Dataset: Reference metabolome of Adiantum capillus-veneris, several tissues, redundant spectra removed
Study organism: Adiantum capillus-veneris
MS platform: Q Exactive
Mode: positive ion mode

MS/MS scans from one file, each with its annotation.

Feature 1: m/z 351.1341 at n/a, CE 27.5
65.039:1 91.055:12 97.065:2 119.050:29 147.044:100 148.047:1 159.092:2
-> Ion C20H19N2O4+, likely [M+H]+ of C20H18N2O4; structure open. (p = 0.98).
Peak assignments: m/z 91.055 C7H7+; m/z 119.050 C8H7O+; m/z 147.044 C9H7O2+
Possible structures for C20H18N2O4 [M+H]+ (probability): O=C(C=Cc1ccc(O)cc1)NC(Cc1c[nH]c2ccccc12)C(=O)O (0.38); something else (0.62)

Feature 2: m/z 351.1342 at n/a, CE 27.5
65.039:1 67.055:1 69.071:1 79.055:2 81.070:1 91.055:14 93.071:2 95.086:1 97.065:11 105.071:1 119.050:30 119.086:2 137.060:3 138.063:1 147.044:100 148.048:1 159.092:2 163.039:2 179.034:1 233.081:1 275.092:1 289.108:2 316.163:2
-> Ion C20H19N2O4+, likely [M+H]+ of C20H18N2O4; structure open. (p = 0.95).
Peak assignments: m/z 91.055 C7H7+; m/z 97.065 C6H9O+; m/z 119.050 C8H7O+; m/z 147.044 C9H7O2+
Possible structures for C20H18N2O4 [M+H]+ (probability): O=C(C=Cc1ccc(O)cc1)NC(Cc1c[nH]c2ccccc12)C(=O)O (0.38); something else (0.62)

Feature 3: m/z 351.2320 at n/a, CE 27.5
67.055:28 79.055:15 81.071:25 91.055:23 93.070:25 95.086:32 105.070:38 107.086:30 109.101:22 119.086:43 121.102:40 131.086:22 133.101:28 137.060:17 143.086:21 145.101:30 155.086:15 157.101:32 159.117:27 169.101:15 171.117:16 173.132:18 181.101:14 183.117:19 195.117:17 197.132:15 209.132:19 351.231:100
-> Composition C24H31O2+; not identified further. (p = 1.00).
Peak assignments: m/z 67.055 C5H7+; m/z 79.055 C6H7+; m/z 81.071 C6H9+; m/z 91.055 C7H7+; m/z 93.070 C7H9+; m/z 95.086 C7H11+; m/z 105.070 C8H9+; m/z 107.086 C8H11+; m/z 109.101 C8H13+; m/z 119.086 C9H11+; m/z 121.102 C9H13+; m/z 131.086 C10H11+; m/z 133.101 C10H13+; m/z 137.060 C8H9O2+; m/z 143.086 C11H11+; m/z 145.101 C11H13+; m/z 155.086 C12H11+; m/z 157.101 C12H13+; m/z 159.117 C12H15+; m/z 169.101 C13H13+; m/z 171.117 C13H15+; m/z 173.132 C13H17+; m/z 181.101 C14H13+; m/z 183.117 C14H15+; m/z 195.117 C15H15+; m/z 209.132 C16H17+; m/z 351.231 C24H31O2+ precursor

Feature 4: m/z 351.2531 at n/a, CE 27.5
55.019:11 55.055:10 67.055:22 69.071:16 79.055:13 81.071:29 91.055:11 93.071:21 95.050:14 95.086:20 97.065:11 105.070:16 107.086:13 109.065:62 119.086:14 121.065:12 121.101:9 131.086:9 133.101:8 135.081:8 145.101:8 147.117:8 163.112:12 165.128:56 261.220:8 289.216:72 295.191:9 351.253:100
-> Composition C21H35O4+; not identified further. (p = 0.99).
Peak assignments: m/z 55.019 C3H3O+; m/z 55.055 C4H7+; m/z 67.055 C5H7+; m/z 69.071 C5H9+; m/z 79.055 C6H7+; m/z 81.071 C6H9+; m/z 91.055 C7H7+; m/z 93.071 C7H9+; m/z 95.050 C6H7O+; m/z 95.086 C7H11+; m/z 97.065 C6H9O+; m/z 105.070 C8H9+; m/z 107.086 C8H11+; m/z 109.065 C7H9O+; m/z 119.086 C9H11+; m/z 121.065 C8H9O+; m/z 121.101 C9H13+; m/z 131.086 C10H11+; m/z 133.101 C10H13+; m/z 135.081 C9H11O+; m/z 145.101 C11H13+; m/z 147.117 C11H15+; m/z 163.112 C11H15O+; m/z 165.128 C11H17O+; m/z 289.216 C19H29O2+; m/z 295.191 C17H27O4+; m/z 351.253 C21H35O4+ precursor

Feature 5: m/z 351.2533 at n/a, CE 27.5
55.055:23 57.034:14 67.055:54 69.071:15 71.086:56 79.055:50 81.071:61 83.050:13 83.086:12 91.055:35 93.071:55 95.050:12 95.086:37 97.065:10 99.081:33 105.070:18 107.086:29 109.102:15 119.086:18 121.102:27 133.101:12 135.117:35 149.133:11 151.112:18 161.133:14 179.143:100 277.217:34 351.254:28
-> Composition C21H35O4+; not identified further. (p = 1.00).
Peak assignments: m/z 55.055 C4H7+; m/z 57.034 C3H5O+; m/z 67.055 C5H7+; m/z 69.071 C5H9+; m/z 71.086 C5H11+; m/z 79.055 C6H7+; m/z 81.071 C6H9+; m/z 83.050 C5H7O+; m/z 83.086 C6H11+; m/z 91.055 C7H7+; m/z 93.071 C7H9+; m/z 95.050 C6H7O+; m/z 95.086 C7H11+; m/z 97.065 C6H9O+; m/z 99.081 C6H11O+; m/z 105.070 C8H9+; m/z 107.086 C8H11+; m/z 109.102 C8H13+; m/z 119.086 C9H11+; m/z 121.102 C9H13+; m/z 133.101 C10H13+; m/z 135.117 C10H15+; m/z 149.133 C11H17+; m/z 151.112 C10H15O+; m/z 161.133 C12H17+; m/z 179.143 C12H19O+; m/z 277.217 C18H29O2+; m/z 351.254 C21H35O4+ precursor

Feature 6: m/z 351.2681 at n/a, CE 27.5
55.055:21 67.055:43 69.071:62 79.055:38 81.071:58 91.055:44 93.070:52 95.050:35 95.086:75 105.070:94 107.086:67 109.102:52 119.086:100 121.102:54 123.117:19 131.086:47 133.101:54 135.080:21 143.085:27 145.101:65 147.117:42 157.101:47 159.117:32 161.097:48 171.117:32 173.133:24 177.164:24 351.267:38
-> Composition C25H35O+; not identified further. (p = 1.00).
Peak assignments: m/z 55.055 C4H7+; m/z 67.055 C5H7+; m/z 69.071 C5H9+; m/z 79.055 C6H7+; m/z 81.071 C6H9+; m/z 91.055 C7H7+; m/z 93.070 C7H9+; m/z 95.050 C6H7O+; m/z 95.086 C7H11+; m/z 105.070 C8H9+; m/z 107.086 C8H11+; m/z 109.102 C8H13+; m/z 119.086 C9H11+; m/z 121.102 C9H13+; m/z 123.117 C9H15+; m/z 131.086 C10H11+; m/z 133.101 C10H13+; m/z 135.080 C9H11O+; m/z 143.085 C11H11+; m/z 145.101 C11H13+; m/z 147.117 C11H15+; m/z 157.101 C12H13+; m/z 159.117 C12H15+; m/z 161.097 C11H13O+; m/z 171.117 C13H15+; m/z 173.133 C13H17+; m/z 177.164 C13H21+; m/z 351.267 C25H35O+ precursor

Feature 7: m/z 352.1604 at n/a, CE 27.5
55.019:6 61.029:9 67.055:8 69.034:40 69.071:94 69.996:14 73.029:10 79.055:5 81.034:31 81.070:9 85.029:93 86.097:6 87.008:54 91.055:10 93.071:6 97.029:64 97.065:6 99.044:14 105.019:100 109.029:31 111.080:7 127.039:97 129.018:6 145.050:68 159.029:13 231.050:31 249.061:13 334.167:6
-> Ion C14H26NO9+, likely [M+NH4]+ of C14H22O9; structure open. (p = 0.98).
Peak assignments: m/z 55.019 C3H3O+; m/z 61.029 C2H5O2+; m/z 67.055 C5H7+; m/z 69.034 C4H5O+; m/z 69.071 C5H9+; m/z 73.029 C3H5O2+; m/z 79.055 C6H7+; m/z 81.034 C5H5O+; m/z 81.070 C6H9+; m/z 85.029 C4H5O2+; m/z 87.008 C3H3O3+; m/z 91.055 C7H7+; m/z 93.071 C7H9+; m/z 97.029 C5H5O2+; m/z 97.065 C6H9O+; m/z 99.044 C5H7O2+; m/z 105.019 C3H5O4+; m/z 109.029 C6H5O2+; m/z 111.080 C7H11O+; m/z 127.039 C6H7O3+; m/z 129.018 C5H5O4+; m/z 145.050 C6H9O4+; m/z 159.029 C6H7O5+; m/z 249.061 C9H13O8+
Possible structures for C14H22O9 [M+NH4]+ (probability): CC(C)=CCOC1OC(COC(=O)CC(=O)O)C(O)C(O)C1O (in silico) (0.10); C=CC(C)(C)OC1OC(COC(=O)CC(=O)O)C(O)C(O)C1O (in silico) (0.04); something else (0.86)

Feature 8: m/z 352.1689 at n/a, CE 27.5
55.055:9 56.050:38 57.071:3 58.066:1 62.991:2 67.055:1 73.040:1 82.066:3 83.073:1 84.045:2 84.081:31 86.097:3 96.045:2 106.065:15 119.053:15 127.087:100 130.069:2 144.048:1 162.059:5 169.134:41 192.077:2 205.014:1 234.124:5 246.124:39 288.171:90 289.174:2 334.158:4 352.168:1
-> Ion C17H26N3O3S+; neutral C17H25N3O3S, RDBE 7; structure open.
Peak assignments: m/z 55.055 C4H7+; m/z 56.050 C3H6N+; m/z 84.081 C5H10N+; m/z 106.065 C7H8N+; m/z 119.053 C5H11OS+; m/z 127.087 C6H11N2O+; m/z 162.059 C6H12NO2S+; m/z 169.134 C9H17N2O+; m/z 234.124 C12H16N3O2+; m/z 246.124 C13H16N3O2+; m/z 288.171 C16H22N3O2+; m/z 334.158 C17H24N3O2S+; m/z 352.168 C17H26N3O3S+ precursor

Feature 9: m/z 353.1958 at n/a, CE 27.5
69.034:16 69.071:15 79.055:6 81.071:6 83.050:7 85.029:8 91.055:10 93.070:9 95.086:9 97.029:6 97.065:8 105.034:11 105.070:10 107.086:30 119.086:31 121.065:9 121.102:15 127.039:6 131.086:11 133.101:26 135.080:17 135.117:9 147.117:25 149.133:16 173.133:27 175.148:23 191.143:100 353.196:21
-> Composition C19H29O6+; not identified further. (p = 0.99).
Peak assignments: m/z 69.034 C4H5O+; m/z 69.071 C5H9+; m/z 79.055 C6H7+; m/z 81.071 C6H9+; m/z 83.050 C5H7O+; m/z 85.029 C4H5O2+; m/z 91.055 C7H7+; m/z 93.070 C7H9+; m/z 95.086 C7H11+; m/z 97.029 C5H5O2+; m/z 97.065 C6H9O+; m/z 105.034 C7H5O+; m/z 105.070 C8H9+; m/z 107.086 C8H11+; m/z 119.086 C9H11+; m/z 121.065 C8H9O+; m/z 121.102 C9H13+; m/z 127.039 C6H7O3+; m/z 131.086 C10H11+; m/z 133.101 C10H13+; m/z 135.080 C9H11O+; m/z 135.117 C10H15+; m/z 147.117 C11H15+; m/z 149.133 C11H17+; m/z 173.133 C13H17+; m/z 175.148 C13H19+; m/z 191.143 C13H19O+; m/z 353.196 C19H29O6+ precursor

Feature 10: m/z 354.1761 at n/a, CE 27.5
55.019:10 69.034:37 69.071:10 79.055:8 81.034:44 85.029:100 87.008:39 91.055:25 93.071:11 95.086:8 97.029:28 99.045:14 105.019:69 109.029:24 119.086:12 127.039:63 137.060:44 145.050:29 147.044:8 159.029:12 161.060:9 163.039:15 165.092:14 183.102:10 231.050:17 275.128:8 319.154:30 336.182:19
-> Ion C14H28NO9+, likely [M+NH4]+ of C14H24O9; structure open. Class: Fatty Acyls. (p = 0.91).
Peak assignments: m/z 55.019 C3H3O+; m/z 69.034 C4H5O+; m/z 69.071 C5H9+; m/z 79.055 C6H7+; m/z 81.034 C5H5O+; m/z 85.029 C4H5O2+; m/z 87.008 C3H3O3+; m/z 91.055 C7H7+; m/z 93.071 C7H9+; m/z 95.086 C7H11+; m/z 97.029 C5H5O2+; m/z 99.045 C5H7O2+; m/z 105.019 C3H5O4+; m/z 109.029 C6H5O2+; m/z 119.086 C9H11+; m/z 127.039 C6H7O3+; m/z 137.060 C8H9O2+; m/z 145.050 C6H9O4+; m/z 147.044 C9H7O2+; m/z 159.029 C6H7O5+; m/z 161.060 C10H9O2+; m/z 163.039 C9H7O3+; m/z 165.092 C10H13O2+; m/z 183.102 C10H15O3+
Possible structures for C14H24O9 [M+NH4]+ (probability): CC(C)CCOC1OC(COC(=O)CC(=O)O)C(O)C(O)C1O (in silico) (0.07); CCCCCOC1OC(COC(=O)CC(=O)O)C(O)C(O)C1O (in silico) (0.05); something else (0.88)

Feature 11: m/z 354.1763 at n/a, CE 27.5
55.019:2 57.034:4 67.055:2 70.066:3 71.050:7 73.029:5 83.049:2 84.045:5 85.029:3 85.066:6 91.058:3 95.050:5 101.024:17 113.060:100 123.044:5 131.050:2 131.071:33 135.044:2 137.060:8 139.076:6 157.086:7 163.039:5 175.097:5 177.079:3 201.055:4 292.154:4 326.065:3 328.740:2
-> Ion C14H28NO9+, likely [M+NH4]+ of C14H24O9; structure open. (p = 0.92).
Peak assignments: m/z 71.050 C4H7O+; m/z 73.029 C3H5O2+; m/z 85.066 C5H9O+; m/z 95.050 C6H7O+; m/z 101.024 C4H5O3+; m/z 113.060 C6H9O2+; m/z 123.044 C7H7O2+; m/z 131.071 C6H11O3+; m/z 137.060 C8H9O2+; m/z 139.076 C8H11O2+; m/z 157.086 C8H13O3+; m/z 163.039 C9H7O3+; m/z 175.097 C8H15O4+

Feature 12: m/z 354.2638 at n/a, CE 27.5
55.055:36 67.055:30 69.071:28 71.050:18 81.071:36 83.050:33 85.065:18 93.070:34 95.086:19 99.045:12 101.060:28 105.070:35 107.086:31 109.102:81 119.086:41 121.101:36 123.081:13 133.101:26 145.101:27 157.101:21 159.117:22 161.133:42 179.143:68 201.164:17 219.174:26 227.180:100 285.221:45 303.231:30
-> Ion C20H36NO4+, likely [M+NH4]+ of C20H32O4; structure open. (p = 0.92).
Peak assignments: m/z 55.055 C4H7+; m/z 67.055 C5H7+; m/z 69.071 C5H9+; m/z 71.050 C4H7O+; m/z 81.071 C6H9+; m/z 83.050 C5H7O+; m/z 85.065 C5H9O+; m/z 93.070 C7H9+; m/z 95.086 C7H11+; m/z 99.045 C5H7O2+; m/z 101.060 C5H9O2+; m/z 105.070 C8H9+; m/z 107.086 C8H11+; m/z 109.102 C8H13+; m/z 119.086 C9H11+; m/z 121.101 C9H13+; m/z 123.081 C8H11O+; m/z 133.101 C10H13+; m/z 145.101 C11H13+; m/z 157.101 C12H13+; m/z 159.117 C12H15+; m/z 161.133 C12H17+; m/z 179.143 C12H19O+; m/z 219.174 C15H23O+; m/z 227.180 C17H23+

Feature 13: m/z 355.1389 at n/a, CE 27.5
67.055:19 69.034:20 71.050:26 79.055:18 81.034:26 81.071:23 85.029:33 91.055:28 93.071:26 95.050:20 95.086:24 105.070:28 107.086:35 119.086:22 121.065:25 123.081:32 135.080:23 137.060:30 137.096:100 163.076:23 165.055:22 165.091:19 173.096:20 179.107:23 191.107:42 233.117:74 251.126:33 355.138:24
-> Ion C17H23O8+, likely [M+H]+ of C17H22O8; structure open. (p = 0.84).
Peak assignments: m/z 67.055 C5H7+; m/z 69.034 C4H5O+; m/z 71.050 C4H7O+; m/z 79.055 C6H7+; m/z 81.034 C5H5O+; m/z 81.071 C6H9+; m/z 85.029 C4H5O2+; m/z 91.055 C7H7+; m/z 93.071 C7H9+; m/z 95.050 C6H7O+; m/z 95.086 C7H11+; m/z 105.070 C8H9+; m/z 107.086 C8H11+; m/z 119.086 C9H11+; m/z 121.065 C8H9O+; m/z 123.081 C8H11O+; m/z 135.080 C9H11O+; m/z 137.060 C8H9O2+; m/z 137.096 C9H13O+; m/z 163.076 C10H11O2+; m/z 165.055 C9H9O3+; m/z 165.091 C10H13O2+; m/z 173.096 C12H13O+; m/z 179.107 C11H15O2+; m/z 191.107 C12H15O2+; m/z 233.117 C14H17O3+; m/z 355.138 C17H23O8+ precursor

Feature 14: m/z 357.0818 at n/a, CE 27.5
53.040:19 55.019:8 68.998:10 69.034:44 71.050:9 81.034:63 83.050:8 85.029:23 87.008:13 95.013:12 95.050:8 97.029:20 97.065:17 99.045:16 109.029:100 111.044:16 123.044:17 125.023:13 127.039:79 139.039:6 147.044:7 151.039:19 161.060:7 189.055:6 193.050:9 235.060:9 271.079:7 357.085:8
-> Composition C15H17O10+; not identified further. (p = 0.95).
Peak assignments: m/z 53.040 C4H5+; m/z 55.019 C3H3O+; m/z 68.998 C3HO2+; m/z 69.034 C4H5O+; m/z 71.050 C4H7O+; m/z 81.034 C5H5O+; m/z 83.050 C5H7O+; m/z 85.029 C4H5O2+; m/z 87.008 C3H3O3+; m/z 95.013 C5H3O2+; m/z 95.050 C6H7O+; m/z 97.029 C5H5O2+; m/z 97.065 C6H9O+; m/z 99.045 C5H7O2+; m/z 109.029 C6H5O2+; m/z 111.044 C6H7O2+; m/z 123.044 C7H7O2+; m/z 125.023 C6H5O3+; m/z 127.039 C6H7O3+; m/z 139.039 C7H7O3+; m/z 147.044 C9H7O2+; m/z 151.039 C8H7O3+; m/z 161.060 C10H9O2+; m/z 189.055 C11H9O3+; m/z 193.050 C10H9O4+; m/z 235.060 C12H11O5+; m/z 357.085 C15H17O10+ precursor

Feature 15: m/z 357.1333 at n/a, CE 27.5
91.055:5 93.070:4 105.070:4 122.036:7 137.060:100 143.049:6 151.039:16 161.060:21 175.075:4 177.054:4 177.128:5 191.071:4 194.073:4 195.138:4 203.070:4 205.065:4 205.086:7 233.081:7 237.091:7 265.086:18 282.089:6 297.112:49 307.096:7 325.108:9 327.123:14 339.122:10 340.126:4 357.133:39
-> Composition C20H21O6+; not identified further. (p = 1.00).
Peak assignments: m/z 91.055 C7H7+; m/z 93.070 C7H9+; m/z 105.070 C8H9+; m/z 137.060 C8H9O2+; m/z 143.049 C10H7O+; m/z 151.039 C8H7O3+; m/z 161.060 C10H9O2+; m/z 177.054 C10H9O3+; m/z 177.128 C12H17O+; m/z 191.071 C11H11O3+; m/z 203.070 C12H11O3+; m/z 205.065 C15H9O+; m/z 205.086 C12H13O3+; m/z 233.081 C13H13O4+; m/z 237.091 C16H13O2+; m/z 265.086 C17H13O3+; m/z 297.112 C18H17O4+; m/z 325.108 C19H17O5+; m/z 327.123 C19H19O5+; m/z 357.133 C20H21O6+ precursor

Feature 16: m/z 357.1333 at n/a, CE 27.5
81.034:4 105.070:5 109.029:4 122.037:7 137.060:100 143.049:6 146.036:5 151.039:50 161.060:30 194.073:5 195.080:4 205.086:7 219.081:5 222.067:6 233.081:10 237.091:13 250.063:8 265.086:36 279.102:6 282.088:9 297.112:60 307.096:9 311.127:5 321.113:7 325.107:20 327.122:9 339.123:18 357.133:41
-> Composition C20H21O6+; not identified further. (p = 1.00).
Peak assignments: m/z 81.034 C5H5O+; m/z 105.070 C8H9+; m/z 109.029 C6H5O2+; m/z 137.060 C8H9O2+; m/z 143.049 C10H7O+; m/z 151.039 C8H7O3+; m/z 161.060 C10H9O2+; m/z 195.080 C14H11O+; m/z 205.086 C12H13O3+; m/z 219.081 C16H11O+; m/z 233.081 C13H13O4+; m/z 237.091 C16H13O2+; m/z 265.086 C17H13O3+; m/z 279.102 C18H15O3+; m/z 297.112 C18H17O4+; m/z 307.096 C19H15O4+; m/z 321.113 C20H17O4+; m/z 325.107 C19H17O5+; m/z 339.123 C20H19O5+; m/z 357.133 C20H21O6+ precursor

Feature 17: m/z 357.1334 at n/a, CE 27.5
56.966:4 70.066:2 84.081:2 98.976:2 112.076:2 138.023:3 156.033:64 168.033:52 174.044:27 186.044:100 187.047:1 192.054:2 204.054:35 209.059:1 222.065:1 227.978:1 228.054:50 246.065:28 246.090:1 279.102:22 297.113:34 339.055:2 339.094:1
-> No annotation.

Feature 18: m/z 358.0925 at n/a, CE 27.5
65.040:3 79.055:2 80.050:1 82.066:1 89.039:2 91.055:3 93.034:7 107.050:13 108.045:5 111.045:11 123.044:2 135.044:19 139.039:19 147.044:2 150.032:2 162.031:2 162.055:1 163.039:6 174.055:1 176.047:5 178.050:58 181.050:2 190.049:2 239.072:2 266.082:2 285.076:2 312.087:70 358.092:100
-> Ion C18H16NO7+, likely [M+H]+ of C18H15NO7; structure open. (p = 0.94).
Peak assignments: m/z 65.040 C5H5+; m/z 93.034 C6H5O+; m/z 107.050 C7H7O+; m/z 108.045 C6H6NO+; m/z 111.045 C6H7O2+; m/z 135.044 C8H7O2+; m/z 139.039 C7H7O3+; m/z 163.039 C9H7O3+; m/z 178.050 C9H8NO3+; m/z 312.087 C17H14NO5+; m/z 358.092 C18H16NO7+ precursor

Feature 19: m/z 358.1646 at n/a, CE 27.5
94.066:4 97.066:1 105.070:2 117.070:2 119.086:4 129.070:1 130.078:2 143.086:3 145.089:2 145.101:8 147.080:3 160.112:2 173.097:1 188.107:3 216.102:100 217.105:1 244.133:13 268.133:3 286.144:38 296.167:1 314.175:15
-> Composition C20H24NO5+; not identified further. (p = 0.99).
Peak assignments: m/z 119.086 C9H11+; m/z 145.101 C11H13+; m/z 216.102 C13H14NO2+; m/z 244.133 C15H18NO2+; m/z 286.144 C17H20NO3+; m/z 314.175 C19H24NO3+

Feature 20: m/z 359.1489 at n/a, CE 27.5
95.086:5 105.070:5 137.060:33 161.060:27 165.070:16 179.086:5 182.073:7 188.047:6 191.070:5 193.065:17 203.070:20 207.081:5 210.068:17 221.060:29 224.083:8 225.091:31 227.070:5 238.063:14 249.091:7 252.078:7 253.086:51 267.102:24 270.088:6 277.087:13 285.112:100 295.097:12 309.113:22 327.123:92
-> Ion C20H23O6+, likely [M+H]+ of C20H22O6; structure open. (p = 0.80).
Peak assignments: m/z 95.086 C7H11+; m/z 105.070 C8H9+; m/z 137.060 C8H9O2+; m/z 161.060 C10H9O2+; m/z 165.070 C13H9+; m/z 179.086 C14H11+; m/z 191.070 C11H11O3+; m/z 193.065 C14H9O+; m/z 203.070 C12H11O3+; m/z 207.081 C15H11O+; m/z 210.068 C14H10O2+•; m/z 225.091 C15H13O2+; m/z 227.070 C14H11O3+; m/z 238.063 C15H10O3+•; m/z 249.091 C17H13O2+; m/z 253.086 C16H13O3+; m/z 267.102 C17H15O3+; m/z 277.087 C18H13O3+; m/z 285.112 C17H17O4+; m/z 295.097 C18H15O4+; m/z 309.113 C19H17O4+; m/z 327.123 C19H19O5+

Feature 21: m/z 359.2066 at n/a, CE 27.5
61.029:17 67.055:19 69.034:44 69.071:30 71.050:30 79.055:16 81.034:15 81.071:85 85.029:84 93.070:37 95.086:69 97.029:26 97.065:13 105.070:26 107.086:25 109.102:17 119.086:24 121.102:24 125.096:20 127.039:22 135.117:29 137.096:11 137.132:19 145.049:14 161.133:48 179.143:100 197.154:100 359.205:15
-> Composition C18H31O7+; not identified further. (p = 1.00).
Peak assignments: m/z 61.029 C2H5O2+; m/z 67.055 C5H7+; m/z 69.034 C4H5O+; m/z 69.071 C5H9+; m/z 71.050 C4H7O+; m/z 79.055 C6H7+; m/z 81.034 C5H5O+; m/z 81.071 C6H9+; m/z 85.029 C4H5O2+; m/z 93.070 C7H9+; m/z 95.086 C7H11+; m/z 97.029 C5H5O2+; m/z 97.065 C6H9O+; m/z 105.070 C8H9+; m/z 107.086 C8H11+; m/z 109.102 C8H13+; m/z 119.086 C9H11+; m/z 121.102 C9H13+; m/z 125.096 C8H13O+; m/z 127.039 C6H7O3+; m/z 135.117 C10H15+; m/z 137.096 C9H13O+; m/z 137.132 C10H17+; m/z 145.049 C6H9O4+; m/z 161.133 C12H17+; m/z 179.143 C12H19O+; m/z 197.154 C12H21O2+; m/z 359.205 C18H31O7+ precursor

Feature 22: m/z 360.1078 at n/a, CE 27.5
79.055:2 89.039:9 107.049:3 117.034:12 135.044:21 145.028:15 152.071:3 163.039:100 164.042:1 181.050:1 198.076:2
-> Composition C18H18NO7+; not identified further. Class: Carboxylic acids and derivatives. (p = 1.00).
Peak assignments: m/z 89.039 C7H5+; m/z 117.034 C8H5O+; m/z 135.044 C8H7O2+; m/z 145.028 C9H5O2+; m/z 163.039 C9H7O3+
